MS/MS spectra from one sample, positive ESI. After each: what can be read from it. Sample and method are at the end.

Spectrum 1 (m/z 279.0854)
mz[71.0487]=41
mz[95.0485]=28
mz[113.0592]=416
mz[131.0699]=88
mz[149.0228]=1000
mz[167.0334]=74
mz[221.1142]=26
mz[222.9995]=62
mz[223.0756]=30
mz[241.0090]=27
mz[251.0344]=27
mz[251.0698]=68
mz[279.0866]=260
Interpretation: Ion formula C14H15O6+; adduct and structure open. (p = 0.99). RT = 5.5 min.
Fragment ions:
  m/z 71.0487 C4H7O+
  m/z 113.0592 C6H9O2+
  m/z 131.0699 C6H11O3+
  m/z 149.0228 C8H5O3+
  m/z 167.0334 C8H7O4+
  m/z 279.0866 C14H15O6+ (precursor)

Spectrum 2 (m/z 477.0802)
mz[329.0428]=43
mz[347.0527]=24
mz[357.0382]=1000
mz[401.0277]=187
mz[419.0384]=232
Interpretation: Formula only (level 4): ion C25H17O10+; adduct uncertain. RT = 6.7 min

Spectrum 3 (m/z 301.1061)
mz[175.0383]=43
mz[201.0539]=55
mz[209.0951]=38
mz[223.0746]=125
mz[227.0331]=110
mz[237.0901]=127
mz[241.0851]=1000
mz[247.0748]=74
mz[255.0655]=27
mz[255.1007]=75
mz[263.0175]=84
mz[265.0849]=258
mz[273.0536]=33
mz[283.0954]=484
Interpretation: Ion formula C17H17O5+; adduct and structure open. (p = 0.99). RT = 6.6 min.
Fragment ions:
  m/z 175.0383 C10H7O3+
  m/z 201.0539 C12H9O3+
  m/z 223.0746 C15H11O2+ loss of C2H6O3
  m/z 227.0331 C13H7O4+ loss of C4H10O
  m/z 237.0901 C16H13O2+ loss of CH2O2 + H2O
  m/z 241.0851 C15H13O3+ loss of C2H4O2
  m/z 247.0748 C17H11O2+ loss of 3 H2O
  m/z 255.1007 C16H15O3+ loss of CH2O2
  m/z 265.0849 C17H13O3+ loss of 2 H2O
  m/z 283.0954 C17H15O4+ loss of H2O
Ranked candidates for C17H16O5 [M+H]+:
  0.06 O=C(O)C=Cc1ccc(O)c(O)c1CCc1ccc(O)cc1
  0.04 O=C1CC(c2ccc(O)c(O)c2)C(Cc2ccc(O)cc2)O1 (in silico)
  0.90 other

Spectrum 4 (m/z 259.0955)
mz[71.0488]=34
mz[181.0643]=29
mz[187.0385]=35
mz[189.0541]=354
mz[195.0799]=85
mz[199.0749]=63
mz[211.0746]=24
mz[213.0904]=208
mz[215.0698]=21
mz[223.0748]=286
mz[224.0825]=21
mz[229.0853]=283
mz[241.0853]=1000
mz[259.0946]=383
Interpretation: Likely formula C15H14O4 ([M+H]+, ion C15H15O4+). (p = 0.95). RT = 5.8 min.
Fragment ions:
  m/z 189.0541 C11H9O3+ loss of C4H6O
  m/z 195.0799 C14H11O+ loss of CH2O2 + H2O
  m/z 199.0749 C13H11O2+ loss of C2H4O2
  m/z 213.0904 C14H13O2+ loss of CH2O2
  m/z 223.0748 C15H11O2+ loss of 2 H2O
  m/z 229.0853 C14H13O3+ loss of CH2O
  m/z 241.0853 C15H13O3+ loss of H2O
  m/z 259.0946 C15H15O4+ (precursor)

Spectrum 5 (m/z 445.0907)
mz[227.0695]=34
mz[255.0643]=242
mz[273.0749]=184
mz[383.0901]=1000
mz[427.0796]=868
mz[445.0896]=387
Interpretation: Ion formula C25H17O8+; adduct and structure open. (p = 0.93). RT = 7.5 min.
Fragment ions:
  m/z 255.0643 C15H11O4+
  m/z 383.0901 C24H15O5+ loss of CH2O3
  m/z 427.0796 C25H15O7+ loss of H2O
  m/z 445.0896 C25H17O8+ (precursor)

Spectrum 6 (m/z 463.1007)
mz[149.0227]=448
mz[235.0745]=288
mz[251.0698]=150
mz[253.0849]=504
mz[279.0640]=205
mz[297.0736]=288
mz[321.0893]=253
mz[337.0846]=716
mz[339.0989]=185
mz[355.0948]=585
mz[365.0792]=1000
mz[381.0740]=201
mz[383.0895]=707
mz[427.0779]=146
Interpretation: Ion formula C25H19O9+; adduct and structure open. (p = 0.99). RT = 6.4 min.
Fragment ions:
  m/z 149.0227 C8H5O3+
  m/z 235.0745 C16H11O2+
  m/z 251.0698 C16H11O3+
  m/z 253.0849 C16H13O3+
  m/z 279.0640 C17H11O4+
  m/z 297.0736 C17H13O5+
  m/z 321.0893 C23H13O2+
  m/z 337.0846 C23H13O3+
  m/z 355.0948 C23H15O4+
  m/z 365.0792 C24H13O4+ loss of CH6O5
  m/z 381.0740 C24H13O5+ loss of CH6O4
  m/z 383.0895 C24H15O5+ loss of CH4O4

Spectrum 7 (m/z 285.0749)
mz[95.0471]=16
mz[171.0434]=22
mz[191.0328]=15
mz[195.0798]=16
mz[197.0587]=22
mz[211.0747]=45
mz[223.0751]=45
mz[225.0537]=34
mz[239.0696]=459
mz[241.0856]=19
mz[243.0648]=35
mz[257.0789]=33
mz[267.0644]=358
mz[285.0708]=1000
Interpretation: Level 3: related to the [M+H]+ ion of Citreorosein, O=C1c2cc(O)cc(O)c2C(=O)c2c(O)cc(CO)cc21, with +CH2 -O (-1.9793 Da). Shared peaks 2, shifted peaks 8. That gives C16H12O5 ([M+H]+). The formula is firmer than the structure. RT = 6.0 min.
Fragment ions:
  m/z 171.0434 C11H7O2+
  m/z 197.0587 C13H9O2+ loss of C3H4O3
  m/z 211.0747 C14H11O2+ loss of C2H2O3
  m/z 239.0696 C15H11O3+ loss of CH2O2
  m/z 243.0648 C14H11O4+ loss of C2H2O
  m/z 267.0644 C16H11O4+ loss of H2O

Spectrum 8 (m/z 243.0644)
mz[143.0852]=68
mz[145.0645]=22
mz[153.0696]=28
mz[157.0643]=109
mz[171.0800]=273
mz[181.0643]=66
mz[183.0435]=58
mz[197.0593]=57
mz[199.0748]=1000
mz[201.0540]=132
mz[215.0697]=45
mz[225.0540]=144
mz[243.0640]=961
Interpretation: Ion formula C14H11O4+; adduct and structure open. (p = 0.99). RT = 5.9 min.
Fragment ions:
  m/z 143.0852 C11H11+ loss of C3O4
  m/z 157.0643 C11H9O+ loss of C3H2O3
  m/z 171.0800 C12H11O+ loss of C2O3
  m/z 181.0643 C13H9O+ loss of CH2O3
  m/z 183.0435 C12H7O2+ loss of C2H4O2
  m/z 197.0593 C13H9O2+ loss of CH2O2
  m/z 199.0748 C13H11O2+ loss of CO2
  m/z 201.0540 C12H9O3+ loss of C2H2O
  m/z 215.0697 C13H11O3+ loss of CO
  m/z 225.0540 C14H9O3+ loss of H2O
  m/z 243.0640 C14H11O4+ (precursor)

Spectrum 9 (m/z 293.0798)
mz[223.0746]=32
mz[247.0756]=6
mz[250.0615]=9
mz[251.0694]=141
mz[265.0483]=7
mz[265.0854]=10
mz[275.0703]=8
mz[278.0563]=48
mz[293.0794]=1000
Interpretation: Ion formula C18H13O4+; adduct and structure open. (p = 0.98). RT = 5.7 min.
Fragment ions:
  m/z 223.0746 C15H11O2+ loss of C3H2O2
  m/z 251.0694 C16H11O3+ loss of C2H2O
  m/z 265.0483 C16H9O4+ loss of C2H4
  m/z 265.0854 C17H13O3+ loss of CO
  m/z 278.0563 C17H10O4+•
  m/z 293.0794 C18H13O4+ (precursor)

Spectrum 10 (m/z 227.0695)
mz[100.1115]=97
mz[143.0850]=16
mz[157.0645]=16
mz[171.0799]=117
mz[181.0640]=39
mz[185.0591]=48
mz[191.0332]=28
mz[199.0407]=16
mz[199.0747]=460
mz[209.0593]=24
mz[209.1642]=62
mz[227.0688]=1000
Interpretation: Ion formula C14H11O3+; adduct and structure open. (p = 1.00). RT = 5.3 min.
Fragment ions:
  m/z 171.0799 C12H11O+ loss of C2O2
  m/z 181.0640 C13H9O+ loss of CH2O2
  m/z 185.0591 C12H9O2+ loss of C2H2O
  m/z 199.0747 C13H11O2+ loss of CO
  m/z 209.0593 C14H9O2+ loss of H2O
  m/z 227.0688 C14H11O3+ (precursor)

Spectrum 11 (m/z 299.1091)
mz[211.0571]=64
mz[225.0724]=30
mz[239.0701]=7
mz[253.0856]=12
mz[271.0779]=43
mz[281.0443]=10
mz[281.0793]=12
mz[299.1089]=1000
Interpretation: [M+Na]+ of C12H20O7: Triethyl citrate, CCOC(=O)CC(O)(CC(=O)OCC)C(=O)OCC. Class: Carboxylic acids and derivatives. (p = 0.91). RT = 6.0 min.
Fragment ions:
  m/z 211.0571 C8H12NaO5+ loss of C4H8O2
  m/z 225.0724 C9H14NaO5+ loss of C3H6O2
  m/z 271.0779 C10H16NaO7+ loss of C2H4
  m/z 299.1089 C12H20NaO7+ (precursor)
Ranked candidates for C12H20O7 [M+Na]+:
  0.91 Triethyl citrate, CCOC(=O)CC(O)(CC(=O)OCC)C(=O)OCC
  0.09 other

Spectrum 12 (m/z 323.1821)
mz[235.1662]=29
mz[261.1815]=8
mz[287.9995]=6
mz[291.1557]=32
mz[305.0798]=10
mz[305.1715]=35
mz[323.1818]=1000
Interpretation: Likely formula C16H28O5 ([M+Na]+, ion C16H28NaO5+). (p = 0.98). RT = 7.0 min.
Fragment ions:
  m/z 235.1662 C13H24NaO2+ loss of C3H4O3
  m/z 261.1815 C15H26NaO2+ loss of CH2O3
  m/z 291.1557 C15H24NaO4+ loss of CH4O
  m/z 305.1715 C16H26NaO4+ loss of H2O
  m/z 323.1818 C16H28NaO5+ (precursor)

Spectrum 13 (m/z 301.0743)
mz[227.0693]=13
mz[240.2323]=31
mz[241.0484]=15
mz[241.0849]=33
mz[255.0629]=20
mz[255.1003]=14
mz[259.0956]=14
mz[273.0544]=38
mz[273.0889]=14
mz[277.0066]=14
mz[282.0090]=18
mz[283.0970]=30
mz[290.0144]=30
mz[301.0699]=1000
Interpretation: Unassigned. RT = 7.4 min

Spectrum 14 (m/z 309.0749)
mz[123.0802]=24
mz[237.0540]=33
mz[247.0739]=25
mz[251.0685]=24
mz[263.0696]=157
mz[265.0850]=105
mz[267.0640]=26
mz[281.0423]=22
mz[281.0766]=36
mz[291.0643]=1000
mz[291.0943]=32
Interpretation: No annotation. RT = 6.9 min

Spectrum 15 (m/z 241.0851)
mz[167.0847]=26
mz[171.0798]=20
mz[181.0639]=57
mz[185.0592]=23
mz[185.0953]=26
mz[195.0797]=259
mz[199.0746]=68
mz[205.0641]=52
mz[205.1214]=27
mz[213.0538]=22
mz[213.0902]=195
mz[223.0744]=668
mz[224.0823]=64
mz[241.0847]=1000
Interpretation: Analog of (R)Semivioxanthin (COc1cc(O)c2c(O)c3c(cc2c1)CC(C)OC3=O); mass difference -34.0055, -H2O2. 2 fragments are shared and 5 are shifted. Formula C15H12O3, [M+H]+. The scaffold is a hypothesis. RT = 5.8 min.
Fragment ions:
  m/z 167.0847 C13H11+ loss of C2H2O3
  m/z 171.0798 C12H11O+ loss of C3H2O2
  m/z 195.0797 C14H11O+ loss of CH2O2
  m/z 205.0641 C15H9O+ loss of 2 H2O
  m/z 213.0902 C14H13O2+ loss of CO
  m/z 223.0744 C15H11O2+ loss of H2O
  m/z 241.0847 C15H13O3+ (precursor)

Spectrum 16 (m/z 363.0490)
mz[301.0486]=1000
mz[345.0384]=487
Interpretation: Ion formula probably C20H11O7+. (p = 0.60). RT = 6.8 min

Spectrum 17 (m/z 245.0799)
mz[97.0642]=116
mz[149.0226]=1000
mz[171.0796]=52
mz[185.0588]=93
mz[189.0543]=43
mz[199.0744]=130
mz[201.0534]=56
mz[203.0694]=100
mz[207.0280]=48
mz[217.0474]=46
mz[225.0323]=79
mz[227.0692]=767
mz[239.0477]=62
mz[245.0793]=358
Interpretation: Likely formula C14H12O4 ([M+H]+, ion C14H13O4+). (p = 0.74). RT = 5.7 min.
Fragment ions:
  m/z 97.0642 C6H9O+
  m/z 149.0226 C8H5O3+ loss of C6H8O
  m/z 171.0796 C12H11O+ loss of C2H2O3
  m/z 185.0588 C12H9O2+ loss of C2H4O2
  m/z 189.0543 C11H9O3+ loss of C3H4O
  m/z 199.0744 C13H11O2+ loss of CH2O2
  m/z 201.0534 C12H9O3+ loss of C2H4O
  m/z 203.0694 C12H11O3+ loss of C2H2O
  m/z 227.0692 C14H11O3+ loss of H2O
  m/z 245.0793 C14H13O4+ (precursor)

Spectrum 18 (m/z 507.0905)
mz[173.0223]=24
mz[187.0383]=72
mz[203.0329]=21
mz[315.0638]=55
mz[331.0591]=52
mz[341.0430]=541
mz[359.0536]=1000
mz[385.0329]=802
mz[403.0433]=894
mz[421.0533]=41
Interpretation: Precursor ion composition C26H19O11+; no structure assigned. RT = 6.0 min.
Fragment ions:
  m/z 187.0383 C11H7O3+
  m/z 315.0638 C20H11O4+
  m/z 331.0591 C20H11O5+
  m/z 359.0536 C21H11O6+
  m/z 421.0533 C22H13O9+ loss of C4H6O2

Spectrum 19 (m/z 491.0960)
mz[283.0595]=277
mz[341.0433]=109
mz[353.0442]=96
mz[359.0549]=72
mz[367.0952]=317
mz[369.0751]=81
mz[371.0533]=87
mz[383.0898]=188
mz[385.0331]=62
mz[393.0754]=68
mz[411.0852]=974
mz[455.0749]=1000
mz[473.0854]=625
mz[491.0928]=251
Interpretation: Ion formula C26H19O10+; adduct and structure open. (p = 0.93). RT = 6.9 min.
Fragment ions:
  m/z 283.0595 C16H11O5+
  m/z 367.0952 C24H15O4+
  m/z 369.0751 C23H13O5+
  m/z 383.0898 C24H15O5+
  m/z 393.0754 C25H13O5+ loss of CH6O5
  m/z 411.0852 C25H15O6+ loss of CH4O4
  m/z 455.0749 C26H15O8+ loss of 2 H2O
  m/z 473.0854 C26H17O9+ loss of H2O
  m/z 491.0928 C26H19O10+ (precursor)

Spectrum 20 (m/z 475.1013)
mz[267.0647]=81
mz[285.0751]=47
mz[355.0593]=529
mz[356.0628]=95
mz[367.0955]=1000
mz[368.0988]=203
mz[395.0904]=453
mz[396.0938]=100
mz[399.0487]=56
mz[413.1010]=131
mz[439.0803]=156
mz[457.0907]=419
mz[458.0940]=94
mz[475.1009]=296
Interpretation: Ion formula C26H19O9+; adduct and structure open. (p = 0.97). RT = 7.5 min.
Fragment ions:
  m/z 267.0647 C16H11O4+
  m/z 285.0751 C16H13O5+
  m/z 367.0955 C24H15O4+
  m/z 395.0904 C25H15O5+ loss of CH4O4
  m/z 413.1010 C25H17O6+ loss of CH2O3
  m/z 439.0803 C26H15O7+ loss of 2 H2O
  m/z 457.0907 C26H17O8+ loss of H2O
  m/z 475.1009 C26H19O9+ (precursor)

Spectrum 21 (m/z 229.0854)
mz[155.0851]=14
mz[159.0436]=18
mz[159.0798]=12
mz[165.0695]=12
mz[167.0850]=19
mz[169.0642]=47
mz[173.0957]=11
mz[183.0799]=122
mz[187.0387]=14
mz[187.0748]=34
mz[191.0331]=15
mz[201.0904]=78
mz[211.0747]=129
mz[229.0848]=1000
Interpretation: Likely formula C14H12O3 ([M+H]+, ion C14H13O3+). (p = 0.76). RT = 7.7 min.
Fragment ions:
  m/z 155.0851 C12H11+ loss of C2H2O3
  m/z 159.0436 C10H7O2+ loss of C4H6O
  m/z 159.0798 C11H11O+ loss of C3H2O2
  m/z 165.0695 C13H9+ loss of CH2O2 + H2O
  m/z 167.0850 C13H11+ loss of CH2O3
  m/z 169.0642 C12H9O+ loss of C2H4O2
  m/z 173.0957 C12H13O+ loss of C2O2
  m/z 183.0799 C13H11O+ loss of CH2O2
  m/z 187.0387 C11H7O3+ loss of C3H6
  m/z 187.0748 C12H11O2+ loss of C2H2O
  m/z 201.0904 C13H13O2+ loss of CO
  m/z 211.0747 C14H11O2+ loss of H2O
  m/z 229.0848 C14H13O3+ (precursor)

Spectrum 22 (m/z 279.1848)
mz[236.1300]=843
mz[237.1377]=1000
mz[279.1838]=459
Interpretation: Likely formula C19H22N2 ([M+H]+, ion C19H23N2+). (p = 0.90). RT = 6.8 min.
Fragment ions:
  m/z 236.1300 C16H16N2+•
  m/z 237.1377 C16H17N2+ loss of C3H6
  m/z 279.1838 C19H23N2+ (precursor)
Ranked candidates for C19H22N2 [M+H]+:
  0.10 CCN(c1ccc(-c2cc3ccccc3[nH]2)cc1)C(C)C (in silico)
  0.90 other

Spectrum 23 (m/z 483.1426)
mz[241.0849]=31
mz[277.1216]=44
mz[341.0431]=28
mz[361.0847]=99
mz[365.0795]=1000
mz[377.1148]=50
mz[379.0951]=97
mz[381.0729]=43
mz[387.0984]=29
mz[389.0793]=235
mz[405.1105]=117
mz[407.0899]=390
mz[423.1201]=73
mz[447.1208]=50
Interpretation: Ion formula probably C29H23O7+. (p = 0.79). RT = 7.8 min.
Fragment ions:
  m/z 277.1216 C19H17O2+
  m/z 361.0847 C25H13O3+
  m/z 365.0795 C24H13O4+
  m/z 377.1148 C26H17O3+
  m/z 379.0951 C25H15O4+
  m/z 405.1105 C27H17O4+ loss of C2H6O3
  m/z 407.0899 C26H15O5+ loss of C3H8O2
  m/z 423.1201 C27H19O5+ loss of C2H4O2
  m/z 447.1208 C29H19O5+ loss of 2 H2O

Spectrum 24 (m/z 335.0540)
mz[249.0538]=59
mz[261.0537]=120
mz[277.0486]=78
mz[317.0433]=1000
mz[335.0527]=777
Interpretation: Ion formula C19H11O6+; adduct and structure open. (p = 1.00). RT = 7.3 min.
Fragment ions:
  m/z 249.0538 C16H9O3+ loss of C3H2O3
  m/z 261.0537 C17H9O3+ loss of C2H2O3
  m/z 277.0486 C17H9O4+ loss of C2H2O2
  m/z 335.0527 C19H11O6+ (precursor)

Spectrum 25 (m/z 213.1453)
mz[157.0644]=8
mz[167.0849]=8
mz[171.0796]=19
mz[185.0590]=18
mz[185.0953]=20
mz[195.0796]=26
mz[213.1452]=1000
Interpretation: Unknown. RT = 6.2 min

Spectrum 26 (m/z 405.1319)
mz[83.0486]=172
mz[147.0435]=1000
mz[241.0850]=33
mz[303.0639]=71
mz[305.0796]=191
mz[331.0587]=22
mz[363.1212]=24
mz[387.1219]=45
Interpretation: Ion formula C24H21O6+; adduct and structure open. (p = 0.97). RT = 6.5 min.
Fragment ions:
  m/z 83.0486 C5H7O+
  m/z 147.0435 C9H7O2+
  m/z 303.0639 C19H11O4+
  m/z 305.0796 C19H13O4+
  m/z 387.1219 C24H19O5+ loss of H2O

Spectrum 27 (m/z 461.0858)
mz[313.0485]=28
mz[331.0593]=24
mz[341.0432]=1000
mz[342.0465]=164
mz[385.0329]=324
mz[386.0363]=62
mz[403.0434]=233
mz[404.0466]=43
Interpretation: Not annotated. RT = 7.5 min

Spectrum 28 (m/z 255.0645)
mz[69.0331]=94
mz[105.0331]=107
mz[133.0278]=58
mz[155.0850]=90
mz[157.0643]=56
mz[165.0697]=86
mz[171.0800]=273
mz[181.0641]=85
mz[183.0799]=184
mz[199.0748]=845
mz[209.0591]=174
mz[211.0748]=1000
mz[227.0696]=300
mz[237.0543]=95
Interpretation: Ion formula C15H11O4+; adduct and structure open. (p = 1.00). RT = 6.7 min.
Fragment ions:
  m/z 69.0331 C4H5O+
  m/z 105.0331 C7H5O+
  m/z 133.0278 C8H5O2+
  m/z 155.0850 C12H11+ loss of C3O4
  m/z 157.0643 C11H9O+ loss of C4H2O3
  m/z 165.0697 C13H9+ loss of C2H2O4
  m/z 171.0800 C12H11O+ loss of C3O3
  m/z 181.0641 C13H9O+ loss of C2H2O3
  m/z 183.0799 C13H11O+ loss of C2O3
  m/z 199.0748 C13H11O2+ loss of C2O2
  m/z 209.0591 C14H9O2+ loss of CH2O2
  m/z 211.0748 C14H11O2+ loss of CO2
  m/z 227.0696 C14H11O3+ loss of CO
  m/z 237.0543 C15H9O3+ loss of H2O

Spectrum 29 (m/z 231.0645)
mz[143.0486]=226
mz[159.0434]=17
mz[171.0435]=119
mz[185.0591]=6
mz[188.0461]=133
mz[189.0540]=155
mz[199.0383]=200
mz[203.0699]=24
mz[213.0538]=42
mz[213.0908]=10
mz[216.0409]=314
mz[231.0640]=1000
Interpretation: Ion formula C13H11O4+; adduct and structure open. (p = 1.00). RT = 6.3 min.
Fragment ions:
  m/z 143.0486 C10H7O+ loss of C3H4O3
  m/z 159.0434 C10H7O2+ loss of C3H4O2
  m/z 171.0435 C11H7O2+ loss of C2H4O2
  m/z 188.0461 C11H8O3+•
  m/z 189.0540 C11H9O3+ loss of C2H2O
  m/z 199.0383 C12H7O3+ loss of CH4O
  m/z 203.0699 C12H11O3+ loss of CO
  m/z 213.0538 C13H9O3+ loss of H2O
  m/z 216.0409 C12H8O4+•
  m/z 231.0640 C13H11O4+ (precursor)

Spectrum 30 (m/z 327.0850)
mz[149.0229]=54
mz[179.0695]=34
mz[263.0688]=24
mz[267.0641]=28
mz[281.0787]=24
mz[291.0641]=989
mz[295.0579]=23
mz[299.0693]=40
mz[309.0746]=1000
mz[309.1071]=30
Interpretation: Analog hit: a known compound | CC1CC(=O)C2C(O)(C1)CC(O)C13OC21C(=O)c1cccc(O)c1C3O | [M+H-H2O]+ | delta -16.0313 | -CH4. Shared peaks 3, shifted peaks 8. That gives C18H15O6+. The link is tentative. RT = 6.6 min.
Fragment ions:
  m/z 149.0229 C8H5O3+
  m/z 179.0695 C10H11O3+
  m/z 263.0688 C17H11O3+ loss of CH2O2 + H2O
  m/z 267.0641 C16H11O4+ loss of C2H4O2
  m/z 281.0787 C17H13O4+ loss of CH2O2
  m/z 291.0641 C18H11O4+ loss of 2 H2O
  m/z 309.0746 C18H13O5+ loss of H2O

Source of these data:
Source given for the study: environmental samples
MS platform: LTQ Orbitrap Elite
Sample metadata: method: LC-MS/MS positive mode, LTQ Orbitrap Elite; setting: coastal air; material: aerosol; latitude and longitude as deposited: 32.87 N, 117.25 W
Title: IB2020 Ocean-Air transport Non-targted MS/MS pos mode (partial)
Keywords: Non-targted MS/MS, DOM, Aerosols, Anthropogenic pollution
